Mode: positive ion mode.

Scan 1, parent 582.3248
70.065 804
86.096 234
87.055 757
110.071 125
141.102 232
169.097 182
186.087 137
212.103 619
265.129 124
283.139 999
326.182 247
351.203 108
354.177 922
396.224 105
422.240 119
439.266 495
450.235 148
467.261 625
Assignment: Ion C26H44N7O8+, likely [M+H]+ of C26H43N7O8; structure open. Class: Polypeptides. (p = 0.99). It comes off at 1.8 min.
Peaks:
- 70.065: C4H8N+
- 86.096: C5H12N+
- 87.055: C3H7N2O+
- 110.071: C5H8N3+
- 141.102: C7H13N2O+
- 169.097: C8H13N2O2+
- 186.087: C7H12N3O3+
- 212.103: C9H14N3O3+
- 354.177: C15H24N5O5+
- 396.224: C18H30N5O5+
- 422.240: C20H32N5O5+
- 439.266: C20H35N6O5+
- 450.235: C21H32N5O6+
- 467.261: C21H35N6O6+
Possible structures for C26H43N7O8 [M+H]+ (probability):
- 0.13 CCC(C)C(NC(=O)C(C)NC(=O)C(CC(N)=O)NC(=O)C1CCCN1C(=O)C(C)N)C(=O)N1CCCC1C(=O)O (in silico)
- 0.87 other

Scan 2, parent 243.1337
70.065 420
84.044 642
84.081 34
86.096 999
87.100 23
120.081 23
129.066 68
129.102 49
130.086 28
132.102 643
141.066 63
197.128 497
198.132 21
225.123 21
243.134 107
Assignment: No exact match. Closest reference: Pyroglutamylvaline, CC(C)C(NC(=O)C1CCC(=O)N1)C(=O)O ([M+H]+ 229.1183), shifted by +14.0157 (+CH2). 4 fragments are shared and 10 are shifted. That gives C11H18N2O4 ([M+H]+). Probably one more CH2 (methylated form or homolog); the site is not known. The link is tentative. It comes off at 1.8 min.
Peaks:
- 70.065: C4H8N+
- 84.044: C4H6NO+
- 84.081: C5H10N+
- 86.096: C5H12N+
- 129.066: C5H9N2O2+
- 130.086: C6H12NO2+
- 132.102: C6H14NO2+
- 197.128: C10H17N2O2+ loss of CH2O2
- 225.123: C11H17N2O3+ loss of H2O
- 243.134: C11H19N2O4+ precursor

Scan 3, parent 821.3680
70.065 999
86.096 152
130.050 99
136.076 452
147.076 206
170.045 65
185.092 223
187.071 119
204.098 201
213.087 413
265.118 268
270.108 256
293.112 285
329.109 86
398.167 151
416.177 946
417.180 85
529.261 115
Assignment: Ion C36H53N8O14+, likely [M+H]+ of C36H52N8O14; structure open. Class: Polypeptides. (p = 0.90). It comes off at 1.9 min.
Peaks:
- 70.065: C4H8N+
- 86.096: C5H12N+
- 130.050: C5H8NO3+
- 136.076: C8H10NO+
- 147.076: C5H11N2O3+
- 170.045: C7H8NO4+
- 185.092: C8H13N2O3+
- 187.071: C7H11N2O4+
- 204.098: C7H14N3O4+
- 213.087: C9H13N2O4+
- 265.118: C13H17N2O4+
- 270.108: C11H16N3O5+
- 293.112: C14H17N2O5+

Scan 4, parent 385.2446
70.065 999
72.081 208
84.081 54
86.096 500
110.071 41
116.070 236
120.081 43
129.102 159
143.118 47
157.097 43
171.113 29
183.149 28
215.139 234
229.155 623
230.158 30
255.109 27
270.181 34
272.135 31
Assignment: Ion C18H33N4O5+, likely [M+H]+ of C18H32N4O5; structure open. Class: Polypeptides. (p = 0.98). It comes off at 1.9 min.
Peaks:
- 70.065: C4H8N+
- 72.081: C4H10N+
- 84.081: C5H10N+
- 86.096: C5H12N+
- 110.071: C5H8N3+
- 116.070: C5H10NO2+
- 120.081: C8H10N+
- 129.102: C6H13N2O+
- 143.118: C7H15N2O+
- 157.097: C7H13N2O2+
- 215.139: C10H19N2O3+
- 229.155: C11H21N2O3+
Possible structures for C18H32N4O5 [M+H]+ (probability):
- 0.04 CC(C)CC(NC(=O)C1CCCN1C(=O)CNC(=O)C(N)C(C)C)C(=O)O (in silico)
- 0.04 CCC(C)C(NC(=O)C1CCCN1C(=O)CNC(=O)C(N)C(C)C)C(=O)O (in silico)
- 0.03 CCC(C)C(NC(=O)C1CCCN1C(=O)C(NC(=O)CN)C(C)C)C(=O)O (in silico)
- 0.89 other

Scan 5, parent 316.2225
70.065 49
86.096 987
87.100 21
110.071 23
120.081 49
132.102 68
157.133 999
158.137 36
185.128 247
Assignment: Ion C15H30N3O4+, likely [M+H]+ of C15H29N3O4; structure open. (p = 1.00). It comes off at 1.9 min.
Peaks:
- 70.065: C4H8N+
- 86.096: C5H12N+
- 120.081: C8H10N+
- 132.102: C6H14NO2+
- 157.133: C8H17N2O+
- 185.128: C9H17N2O2+
Possible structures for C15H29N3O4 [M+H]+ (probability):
- 0.08 Ala-Ile-Ile, CCC(C)C(NC(=O)C(NC(=O)C(C)N)C(C)CC)C(=O)O
- 0.06 Ala-Ile-Leu, CCC(C)C(NC(=O)C(C)N)C(=O)NC(CC(C)C)C(=O)O
- 0.05 Ala-Leu-Ile, CCC(C)C(NC(=O)C(CC(C)C)NC(=O)C(C)N)C(=O)O
- 0.03 Ala-Leu-Leu, CC(C)CC(NC(=O)C(CC(C)C)NC(=O)C(C)N)C(=O)O
- 0.78 other

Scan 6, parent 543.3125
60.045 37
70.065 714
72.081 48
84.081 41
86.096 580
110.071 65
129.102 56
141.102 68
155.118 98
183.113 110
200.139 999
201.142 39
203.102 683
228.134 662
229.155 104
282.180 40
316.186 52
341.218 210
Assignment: Ion C24H43N6O8+, likely [M+H]+ of C24H42N6O8; structure open. Class: Polypeptides. (p = 0.99). It comes off at 1.9 min.
Peaks:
- 70.065: C4H8N+
- 72.081: C4H10N+
- 84.081: C5H10N+
- 86.096: C5H12N+
- 110.071: C5H8N3+
- 129.102: C6H13N2O+
- 141.102: C7H13N2O+
- 155.118: C8H15N2O+
- 183.113: C9H15N2O2+
- 200.139: C9H18N3O2+
- 203.102: C8H15N2O4+
- 228.134: C10H18N3O3+
- 229.155: C11H21N2O3+
- 282.180: C14H24N3O3+
- 316.186: C14H26N3O5+

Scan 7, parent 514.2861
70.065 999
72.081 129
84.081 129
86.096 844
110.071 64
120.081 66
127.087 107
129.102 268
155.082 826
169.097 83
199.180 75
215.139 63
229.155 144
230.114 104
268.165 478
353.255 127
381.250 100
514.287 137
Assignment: Ion C23H40N5O8+, likely [M+H]+ of C23H39N5O8; structure open. Class: Polypeptides. (p = 0.99). It comes off at 1.9 min.
Peaks:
- 70.065: C4H8N+
- 72.081: C4H10N+
- 84.081: C5H10N+
- 86.096: C5H12N+
- 110.071: C5H8N3+
- 120.081: C8H10N+
- 127.087: C6H11N2O+
- 129.102: C6H13N2O+
- 155.082: C7H11N2O2+
- 169.097: C8H13N2O2+
- 199.180: C11H23N2O+
- 215.139: C10H19N2O3+
- 229.155: C11H21N2O3+
- 230.114: C9H16N3O4+
- 268.165: C13H22N3O3+
- 353.255: C18H33N4O3+
- 514.287: C23H40N5O8+ precursor
Possible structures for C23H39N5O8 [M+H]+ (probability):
- 0.06 CCC(C)C(NC(=O)C(CC(C)C)NC(=O)C1CCCN1C(=O)CN)C(=O)NC(CC(=O)O)C(=O)O (in silico)
- 0.05 CCC(C)C(NC(=O)C(CC(C)C)NC(=O)CNC(=O)C1CCCN1)C(=O)NC(CC(=O)O)C(=O)O (in silico)
- 0.05 CC(C)CC(NC(=O)CNC(=O)C1CCCN1)C(=O)NC(CC(C)C)C(=O)NC(CC(=O)O)C(=O)O
- 0.04 CCC(C)C(NC(=O)CNC(=O)C1CCCN1)C(=O)NC(C(=O)NC(CC(=O)O)C(=O)O)C(C)CC (in silico)
- 0.80 other

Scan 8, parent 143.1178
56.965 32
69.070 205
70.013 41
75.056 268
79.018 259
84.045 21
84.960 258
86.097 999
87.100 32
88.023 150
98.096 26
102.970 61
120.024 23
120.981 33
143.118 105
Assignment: The ion is C7H15N2O+. Possibly formed in the source. (p = 0.94). It comes off at 1.9 min.
Peaks:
- 69.070: C5H9+ loss of C2H6N2O
- 75.056: C2H7N2O+ loss of C5H8
- 86.097: C5H12N+ loss of C2H3NO
- 143.118: C7H15N2O+ precursor

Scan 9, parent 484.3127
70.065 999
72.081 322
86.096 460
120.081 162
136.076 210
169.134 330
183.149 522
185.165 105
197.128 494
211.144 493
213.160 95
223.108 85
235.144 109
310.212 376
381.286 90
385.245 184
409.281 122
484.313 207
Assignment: Ion C23H42N5O6+, likely [M+H]+ of C23H41N5O6; structure open. Class: Polypeptides. (p = 1.00). It comes off at 1.9 min.
Peaks:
- 70.065: C4H8N+
- 72.081: C4H10N+
- 86.096: C5H12N+
- 120.081: C8H10N+
- 136.076: C8H10NO+
- 169.134: C9H17N2O+
- 183.149: C10H19N2O+
- 185.165: C10H21N2O+
- 197.128: C10H17N2O2+
- 211.144: C11H19N2O2+
- 213.160: C11H21N2O2+
- 223.108: C11H15N2O3+
- 235.144: C13H19N2O2+
- 310.212: C16H28N3O3+
- 381.286: C20H37N4O3+
- 385.245: C18H33N4O5+ loss of C5H9NO
- 409.281: C21H37N4O4+ loss of C2H5NO2
- 484.313: C23H42N5O6+ precursor

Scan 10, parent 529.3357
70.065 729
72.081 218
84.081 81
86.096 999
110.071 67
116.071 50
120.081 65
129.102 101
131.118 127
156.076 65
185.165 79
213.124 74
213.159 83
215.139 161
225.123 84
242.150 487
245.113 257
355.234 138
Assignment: Ion C24H45N6O7+, likely [M+H]+ of C24H44N6O7; structure open. Class: Carboxylic acids and derivatives. (p = 0.92). It comes off at 1.9 min.
Peaks:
- 70.065: C4H8N+
- 72.081: C4H10N+
- 84.081: C5H10N+
- 86.096: C5H12N+
- 110.071: C5H8N3+
- 116.071: C5H10NO2+
- 120.081: C8H10N+
- 129.102: C6H13N2O+
- 131.118: C6H15N2O+
- 156.076: C6H10N3O2+
- 185.165: C10H21N2O+
- 213.124: C10H17N2O3+
- 213.159: C11H21N2O2+
- 215.139: C10H19N2O3+
- 225.123: C11H17N2O3+
- 242.150: C11H20N3O3+
- 245.113: C10H17N2O5+
- 355.234: C17H31N4O4+

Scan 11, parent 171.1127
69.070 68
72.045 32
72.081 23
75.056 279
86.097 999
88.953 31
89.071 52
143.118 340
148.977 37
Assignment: The ion is C8H15N2O2+. Class: Carboxylic acids and derivatives. (p = 1.00). It comes off at 1.9 min.
Peaks:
- 69.070: C5H9+
- 75.056: C2H7N2O+ loss of C6H8O
- 86.097: C5H12N+ loss of C3H3NO2
- 89.071: C3H9N2O+ loss of C5H6O
- 143.118: C7H15N2O+ loss of CO
Possible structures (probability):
- 0.30 Gly-Ile, CCC(C)C(NC(=O)CN)C(=O)O as [M+H-H2O]+
- 0.07 CCC(C)C1NC(=O)CNC1=O as [M+H]+
- 0.03 Gly-Leu, CC(C)CC(NC(=O)CN)C(=O)O as [M+H-H2O]+
- 0.60 other

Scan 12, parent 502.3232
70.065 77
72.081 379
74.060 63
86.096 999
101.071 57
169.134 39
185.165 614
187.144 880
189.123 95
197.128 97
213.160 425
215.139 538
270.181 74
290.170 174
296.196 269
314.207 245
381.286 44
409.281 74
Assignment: Ion C23H44N5O7+, likely [M+H]+ of C23H43N5O7; structure open. (p = 0.99). It comes off at 2.0 min.
Peaks:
- 70.065: C4H8N+
- 72.081: C4H10N+
- 74.060: C3H8NO+
- 86.096: C5H12N+
- 101.071: C4H9N2O+
- 185.165: C10H21N2O+
- 187.144: C9H19N2O2+
- 189.123: C8H17N2O3+
- 197.128: C10H17N2O2+
- 213.160: C11H21N2O2+
- 215.139: C10H19N2O3+
- 270.181: C13H24N3O3+
- 290.170: C12H24N3O5+
- 296.196: C15H26N3O3+
- 314.207: C15H28N3O4+
- 409.281: C21H37N4O4+ loss of C2H7NO3

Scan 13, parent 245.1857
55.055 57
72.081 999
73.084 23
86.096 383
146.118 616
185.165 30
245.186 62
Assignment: Ion C12H25N2O3+, likely [M+H]+ of C12H24N2O3; structure open. Class: Carboxylic acids and derivatives. (p = 1.00). It comes off at 2.0 min.
Peaks:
- 55.055: C4H7+
- 72.081: C4H10N+
- 86.096: C5H12N+
- 146.118: C7H16NO2+ loss of C5H9NO
- 245.186: C12H25N2O3+ precursor

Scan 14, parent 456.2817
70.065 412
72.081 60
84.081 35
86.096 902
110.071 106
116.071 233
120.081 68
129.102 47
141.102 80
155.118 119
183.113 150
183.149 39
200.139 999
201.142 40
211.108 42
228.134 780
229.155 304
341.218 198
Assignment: Ion C21H38N5O6+, likely [M+H]+ of C21H37N5O6; structure open. (p = 0.99). It comes off at 2.1 min.
Peaks:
- 70.065: C4H8N+
- 72.081: C4H10N+
- 86.096: C5H12N+
- 110.071: C5H8N3+
- 116.071: C5H10NO2+
- 120.081: C8H10N+
- 129.102: C6H13N2O+
- 141.102: C7H13N2O+
- 155.118: C8H15N2O+
- 183.113: C9H15N2O2+
- 200.139: C9H18N3O2+
- 211.108: C10H15N2O3+
- 228.134: C10H18N3O3+
- 229.155: C11H21N2O3+
- 341.218: C16H29N4O4+

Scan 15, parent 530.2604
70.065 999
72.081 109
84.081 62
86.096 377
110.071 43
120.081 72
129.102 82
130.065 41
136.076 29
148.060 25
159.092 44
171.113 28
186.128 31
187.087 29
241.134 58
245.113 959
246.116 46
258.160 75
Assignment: The ion is C26H36N5O7+. Class: Polypeptides. (p = 0.99). It comes off at 2.1 min.
Peaks:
- 70.065: C4H8N+
- 72.081: C4H10N+
- 84.081: C5H10N+
- 86.096: C5H12N+
- 110.071: C5H8N3+
- 120.081: C8H10N+
- 129.102: C6H13N2O+
- 130.065: C9H8N+
- 159.092: C10H11N2+
- 241.134: C15H17N2O+
- 245.113: C10H17N2O5+
- 258.160: C15H20N3O+

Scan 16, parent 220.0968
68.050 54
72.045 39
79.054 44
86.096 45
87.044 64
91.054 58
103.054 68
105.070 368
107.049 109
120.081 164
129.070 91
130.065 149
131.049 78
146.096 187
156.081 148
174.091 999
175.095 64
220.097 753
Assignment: The ion is C12H14NO3+. Class: Carboxylic acids and derivatives. (p = 0.98). It comes off at 2.1 min.
Peaks:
- 68.050: C4H6N+
- 79.054: C6H7+
- 87.044: C4H7O2+
- 91.054: C7H7+
- 103.054: C8H7+
- 105.070: C8H9+
- 107.049: C7H7O+
- 120.081: C8H10N+
- 129.070: C10H9+ loss of C2H5NO3
- 130.065: C9H8N+ loss of C3H6O3
- 131.049: C9H7O+ loss of C3H7NO2
- 146.096: C10H12N+ loss of C2H2O3
- 156.081: C11H10N+ loss of CH2O2 + H2O
- 174.091: C11H12NO+ loss of CH2O2
- 220.097: C12H14NO3+ precursor

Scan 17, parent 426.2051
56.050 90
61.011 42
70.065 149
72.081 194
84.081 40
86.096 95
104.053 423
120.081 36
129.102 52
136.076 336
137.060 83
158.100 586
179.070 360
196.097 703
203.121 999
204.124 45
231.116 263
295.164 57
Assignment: Ion C20H32N3O5S+, likely [M+H]+ of C20H31N3O5S; structure open. (p = 1.00). It comes off at 2.1 min.
Peaks:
- 56.050: C3H6N+
- 61.011: C2H5S+
- 70.065: C4H8N+
- 72.081: C4H10N+
- 84.081: C5H10N+
- 86.096: C5H12N+
- 104.053: C4H10NS+
- 129.102: C6H13N2O+
- 136.076: C8H10NO+
- 137.060: C8H9O2+
- 158.100: C8H16NS+
- 179.070: C10H11O3+
- 196.097: C10H14NO3+
- 203.121: C9H19N2OS+
- 295.164: C15H23N2O4+
Possible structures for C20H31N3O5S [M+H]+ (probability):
- 0.25 COC(=O)C(Cc1ccc(O)cc1)NC(=O)C(NC(=O)C(N)CCSC)C(C)C (in silico)
- 0.75 other

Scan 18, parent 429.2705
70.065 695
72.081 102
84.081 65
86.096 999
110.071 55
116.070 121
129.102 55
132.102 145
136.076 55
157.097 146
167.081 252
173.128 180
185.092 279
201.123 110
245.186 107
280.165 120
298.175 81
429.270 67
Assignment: Ion C20H37N4O6+, likely [M+H]+ of C20H36N4O6; structure open. (p = 0.95). It comes off at 2.1 min.
Peaks:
- 70.065: C4H8N+
- 72.081: C4H10N+
- 84.081: C5H10N+
- 86.096: C5H12N+
- 110.071: C5H8N3+
- 116.070: C5H10NO2+
- 129.102: C6H13N2O+
- 132.102: C6H14NO2+
- 136.076: C8H10NO+
- 157.097: C7H13N2O2+
- 167.081: C8H11N2O2+
- 173.128: C8H17N2O2+
- 185.092: C8H13N2O3+
- 201.123: C9H17N2O3+
- 245.186: C12H25N2O3+
- 280.165: C14H22N3O3+
- 298.175: C14H24N3O4+
- 429.270: C20H37N4O6+ precursor

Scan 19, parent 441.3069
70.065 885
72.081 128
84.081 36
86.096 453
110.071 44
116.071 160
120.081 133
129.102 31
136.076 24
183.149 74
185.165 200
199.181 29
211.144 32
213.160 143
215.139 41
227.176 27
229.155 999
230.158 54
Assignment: Ion C22H41N4O5+, likely [M+H]+ of C22H40N4O5; structure open. Class: Polypeptides. (p = 1.00). It comes off at 2.2 min.
Peaks:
- 70.065: C4H8N+
- 72.081: C4H10N+
- 86.096: C5H12N+
- 110.071: C5H8N3+
- 116.071: C5H10NO2+
- 120.081: C8H10N+
- 183.149: C10H19N2O+
- 185.165: C10H21N2O+
- 213.160: C11H21N2O2+
- 215.139: C10H19N2O3+
- 229.155: C11H21N2O3+

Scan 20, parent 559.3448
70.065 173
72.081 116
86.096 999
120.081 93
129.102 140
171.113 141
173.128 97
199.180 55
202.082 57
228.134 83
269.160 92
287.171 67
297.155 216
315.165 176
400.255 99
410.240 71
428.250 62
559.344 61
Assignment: Ion C25H47N6O8+, likely [M+H]+ of C25H46N6O8; structure open. Class: Carboxylic acids and derivatives. (p = 0.98). It comes off at 2.2 min.
Peaks:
- 70.065: C4H8N+
- 72.081: C4H10N+
- 86.096: C5H12N+
- 120.081: C8H10N+
- 129.102: C6H13N2O+
- 171.113: C8H15N2O2+
- 173.128: C8H17N2O2+
- 199.180: C11H23N2O+
- 202.082: C7H12N3O4+
- 228.134: C10H18N3O3+
- 287.171: C12H23N4O4+
- 315.165: C13H23N4O5+
- 400.255: C18H34N5O5+
- 410.240: C19H32N5O5+
- 428.250: C19H34N5O6+
- 559.344: C25H47N6O8+ precursor

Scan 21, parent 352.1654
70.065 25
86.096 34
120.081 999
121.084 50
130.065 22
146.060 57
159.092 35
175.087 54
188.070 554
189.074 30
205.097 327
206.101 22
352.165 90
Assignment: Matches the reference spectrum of H-phe-trp-oh. Formula C20H21N3O3, ion [M+H]+, structure NC(Cc1ccccc1)C(=O)NC(Cc1c[nH]c2ccccc12)C(=O)O. Stereochemistry is not determined. (Carboxylic acids and derivatives). It comes off at 2.2 min.
Peaks:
- 70.065: C4H8N+
- 86.096: C5H12N+
- 120.081: C8H10N+ phenylalanine immonium
- 130.065: C9H8N+ indolylmethyl (quinolinium)
- 146.060: C9H8NO+
- 159.092: C10H11N2+ tryptophan immonium
- 175.087: C10H11N2O+
- 188.070: C11H10NO2+ (piece *C(Cc1c[nH]c2ccccc12)C(=O)O)
- 205.097: C11H13N2O2+ (piece *NC(Cc1c[nH]c2ccccc12)C(=O)O)
- 352.165: C20H22N3O3+ precursor

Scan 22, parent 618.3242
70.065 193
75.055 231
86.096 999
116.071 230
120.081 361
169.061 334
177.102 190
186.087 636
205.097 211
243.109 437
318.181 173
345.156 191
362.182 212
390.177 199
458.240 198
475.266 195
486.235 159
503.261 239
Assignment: Ion C29H44N7O8+, likely [M+H]+ of C29H43N7O8; structure open. Class: Polypeptides. (p = 1.00). It comes off at 2.2 min.
Peaks:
- 70.065: C4H8N+
- 75.055: C2H7N2O+
- 86.096: C5H12N+
- 116.071: C5H10NO2+
- 120.081: C8H10N+
- 169.061: C7H9N2O3+
- 177.102: C10H13N2O+
- 186.087: C7H12N3O3+
- 205.097: C11H13N2O2+
- 243.109: C9H15N4O4+
- 318.181: C17H24N3O3+
- 390.177: C18H24N5O5+
- 458.240: C23H32N5O5+
- 475.266: C23H35N6O5+
- 486.235: C24H32N5O6+
- 503.261: C24H35N6O6+

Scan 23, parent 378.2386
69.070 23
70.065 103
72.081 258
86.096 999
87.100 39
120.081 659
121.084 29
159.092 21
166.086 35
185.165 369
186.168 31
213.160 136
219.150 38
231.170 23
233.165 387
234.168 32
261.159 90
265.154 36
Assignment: Ion C20H32N3O4+, likely [M+H]+ of C20H31N3O4; structure open. (p = 1.00). It comes off at 2.2 min.
Peaks:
- 70.065: C4H8N+
- 72.081: C4H10N+
- 86.096: C5H12N+
- 120.081: C8H10N+
- 185.165: C10H21N2O+
- 213.160: C11H21N2O2+
- 233.165: C14H21N2O+
- 261.159: C15H21N2O2+
Possible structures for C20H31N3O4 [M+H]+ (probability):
- 0.23 Ile-Phe-Val, CCC(C)C(N)C(=O)NC(Cc1ccccc1)C(=O)NC(C(=O)O)C(C)C
- 0.05 Leu-Phe-Val, CC(C)CC(N)C(=O)NC(Cc1ccccc1)C(=O)NC(C(=O)O)C(C)C
- 0.04 Leu-Val-Phe, CC(C)CC(N)C(=O)NC(C(=O)NC(Cc1ccccc1)C(=O)O)C(C)C
- 0.68 other

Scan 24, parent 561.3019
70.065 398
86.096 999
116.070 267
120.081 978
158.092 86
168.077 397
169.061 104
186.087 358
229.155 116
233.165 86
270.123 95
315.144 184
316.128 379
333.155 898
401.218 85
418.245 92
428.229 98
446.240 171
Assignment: Ion C27H41N6O7+, likely [M+H]+ of C27H40N6O7; structure open. Class: Polypeptides. (p = 1.00). It comes off at 2.2 min.
Peaks:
- 70.065: C4H8N+
- 86.096: C5H12N+
- 116.070: C5H10NO2+
- 120.081: C8H10N+
- 158.092: C6H12N3O2+
- 168.077: C7H10N3O2+
- 169.061: C7H9N2O3+
- 186.087: C7H12N3O3+
- 229.155: C11H21N2O3+
- 233.165: C14H21N2O+
- 270.123: C15H16N3O2+
- 316.128: C16H18N3O4+
- 333.155: C16H21N4O4+
- 401.218: C21H29N4O4+
- 418.245: C21H32N5O4+
- 428.229: C22H30N5O4+
- 446.240: C22H32N5O5+
Possible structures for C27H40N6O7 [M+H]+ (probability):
- 0.20 CCC(C)C(NC(=O)C(Cc1ccccc1)NC(=O)CNC(=O)C(N)CCC(N)=O)C(=O)N1CCCC1C(=O)O (in silico)
- 0.80 other

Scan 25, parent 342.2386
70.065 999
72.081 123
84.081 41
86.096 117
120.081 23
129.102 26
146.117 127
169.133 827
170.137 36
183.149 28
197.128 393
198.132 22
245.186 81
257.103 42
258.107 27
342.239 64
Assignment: Ion C17H32N3O4+, likely [M+H]+ of C17H31N3O4; structure open. (p = 0.99). It comes off at 2.2 min.
Peaks:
- 70.065: C4H8N+
- 72.081: C4H10N+
- 84.081: C5H10N+
- 86.096: C5H12N+
- 146.117: C7H16NO2+
- 169.133: C9H17N2O+
- 197.128: C10H17N2O2+
- 245.186: C12H25N2O3+ loss of C5H7NO
- 342.239: C17H32N3O4+ precursor
Possible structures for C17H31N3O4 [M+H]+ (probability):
- 0.13 COC(=O)C(CC(C)C)NC(=O)C(NC(=O)C1CCCN1)C(C)C (in silico)
- 0.11 CCC(C)C(NC(=O)C(NC(=O)C1CCCN1)C(C)C)C(=O)OC (in silico)
- 0.76 other

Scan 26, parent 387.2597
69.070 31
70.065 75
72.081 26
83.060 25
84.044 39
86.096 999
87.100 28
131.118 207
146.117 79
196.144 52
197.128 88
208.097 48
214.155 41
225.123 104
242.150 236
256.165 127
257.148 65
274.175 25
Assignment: Ion C18H35N4O5+, likely [M+H]+ of C18H34N4O5; structure open. (p = 0.93). It comes off at 2.2 min.
Peaks:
- 70.065: C4H8N+
- 86.096: C5H12N+
- 131.118: C6H15N2O+
- 146.117: C7H16NO2+
- 196.144: C10H18N3O+
- 197.128: C10H17N2O2+
- 208.097: C11H14NO3+
- 214.155: C10H20N3O2+
- 225.123: C11H17N2O3+
- 242.150: C11H20N3O3+
- 256.165: C12H22N3O3+
- 257.148: C12H21N2O4+

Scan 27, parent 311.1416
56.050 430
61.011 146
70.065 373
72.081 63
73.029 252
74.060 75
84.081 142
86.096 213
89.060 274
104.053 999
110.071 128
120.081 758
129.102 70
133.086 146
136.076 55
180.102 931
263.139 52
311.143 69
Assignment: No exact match. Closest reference: H-Met-Phe-OH, CSCCC(N)C(=O)NC(Cc1ccccc1)C(=O)O ([M+H]+ 297.1267), shifted by +14.0157 (+CH2). (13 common, 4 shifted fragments) Likely C15H22N2O3S, observed as [M+H]+. Treat the relationship as a lead only. It comes off at 2.3 min.
Peaks:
- 56.050: C3H6N+
- 61.011: C2H5S+
- 70.065: C4H8N+
- 72.081: C4H10N+
- 74.060: C3H8NO+
- 84.081: C5H10N+
- 86.096: C5H12N+
- 104.053: C4H10NS+
- 120.081: C8H10N+
- 180.102: C10H14NO2+
- 263.139: C14H19N2O3+ loss of CH4S
- 311.143: C15H23N2O3S+ precursor

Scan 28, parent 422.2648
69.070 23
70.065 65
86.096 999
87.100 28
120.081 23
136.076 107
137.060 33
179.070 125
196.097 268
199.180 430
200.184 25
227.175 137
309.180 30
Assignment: Ion C22H36N3O5+, likely [M+H]+ of C22H35N3O5; structure open. Class: Polypeptides. (p = 1.00). It comes off at 2.3 min.
Peaks:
- 70.065: C4H8N+
- 86.096: C5H12N+
- 136.076: C8H10NO+
- 179.070: C10H11O3+
- 196.097: C10H14NO3+
- 199.180: C11H23N2O+
- 227.175: C12H23N2O2+

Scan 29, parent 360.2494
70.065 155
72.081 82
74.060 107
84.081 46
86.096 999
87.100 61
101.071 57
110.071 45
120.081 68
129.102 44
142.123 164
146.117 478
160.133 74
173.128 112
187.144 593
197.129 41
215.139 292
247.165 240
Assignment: Ion C17H34N3O5+, likely [M+H]+ of C17H33N3O5; structure open. Class: Polypeptides. (p = 0.96). It comes off at 2.3 min.
Peaks:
- 70.065: C4H8N+
- 72.081: C4H10N+
- 74.060: C3H8NO+
- 84.081: C5H10N+
- 86.096: C5H12N+
- 101.071: C4H9N2O+
- 110.071: C5H8N3+
- 120.081: C8H10N+
- 129.102: C6H13N2O+
- 142.123: C8H16NO+
- 146.117: C7H16NO2+
- 160.133: C8H18NO2+
- 173.128: C8H17N2O2+
- 187.144: C9H19N2O2+
- 197.129: C10H17N2O2+
- 215.139: C10H19N2O3+
- 247.165: C11H23N2O4+

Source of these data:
Source given for the study: environmental samples
Acquired on: Q Exactive
Preparation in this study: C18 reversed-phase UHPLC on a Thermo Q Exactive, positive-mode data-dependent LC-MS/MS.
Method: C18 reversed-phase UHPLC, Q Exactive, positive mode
Title: EMP 500 Metabolomics
Keywords: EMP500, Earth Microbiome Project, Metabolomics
